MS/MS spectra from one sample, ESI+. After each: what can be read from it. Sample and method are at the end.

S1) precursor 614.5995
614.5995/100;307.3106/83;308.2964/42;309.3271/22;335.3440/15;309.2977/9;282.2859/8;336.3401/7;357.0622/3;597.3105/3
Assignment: Composition C40H76N3O+; not identified further. RT 9.3 min.

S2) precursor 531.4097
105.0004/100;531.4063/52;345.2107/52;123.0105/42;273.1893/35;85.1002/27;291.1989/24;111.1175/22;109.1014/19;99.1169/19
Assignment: Assigned ions: 345.2107 C18H33O4S+, 273.1893 C15H29O2S+, 123.0105 C3H7O3S+, 105.0004 C3H5O2S+. [M+H]+ of C30H58O5S; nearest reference CCCCCCCCCCCCOC(=O)CCSCCC(=O)OCCCCCCC(O)CCCCC, or a close isomer. Branching and double-bond position are not determined by this spectrum. (Organic acids and derivatives / Carboxylic acids and derivatives). RT 9.2 min.

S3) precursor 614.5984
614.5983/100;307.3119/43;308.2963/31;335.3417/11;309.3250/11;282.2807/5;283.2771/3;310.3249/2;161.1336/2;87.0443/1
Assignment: Fragment formulas: 335.3417 C22H43N2+, 309.3250 C20H41N2+, 308.2963 C20H38NO+, 307.3119 C20H39N2+, 282.2807 C18H36NO+. Composition C40H76N3O+; not identified further. RT 9.2 min.

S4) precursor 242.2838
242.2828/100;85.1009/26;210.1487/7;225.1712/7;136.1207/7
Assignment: Composition C16H36N+; not identified further. Class: Organonitrogen compounds. RT 10.0 min.

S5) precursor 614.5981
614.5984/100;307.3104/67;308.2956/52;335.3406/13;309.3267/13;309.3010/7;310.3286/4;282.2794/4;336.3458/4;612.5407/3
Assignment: Composition C40H76N3O+; not identified further. RT 9.2 min.

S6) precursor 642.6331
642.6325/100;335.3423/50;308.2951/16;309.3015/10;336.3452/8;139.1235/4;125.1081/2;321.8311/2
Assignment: Ion C42H80N3O+, likely [M]+ of C42H80N3O; structure open. RT 9.7 min.
Structure candidates for C42H80N3O [M]+, most likely first: CCCCCCCCC=CCCCCCCCCC1=NCC[N+]1(C)CCNC(=O)CCCCCCCC=CCCCCCCCC: 16%; CCCCCCCCC=CCCCCCCCC(=O)NCC[N+]1(CC)CCN=C1CCCCCCCC=CCCCCCCCC: 16%; none of these: 68%

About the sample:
Mass spectrometer: maXis
Study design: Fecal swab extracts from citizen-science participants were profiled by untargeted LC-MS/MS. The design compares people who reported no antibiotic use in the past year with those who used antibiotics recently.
Run type: blank
Method: RP C18 LC-MS/MS positive, maXis qTOF
Study: AMG 500 antibiotics 09222016
Repository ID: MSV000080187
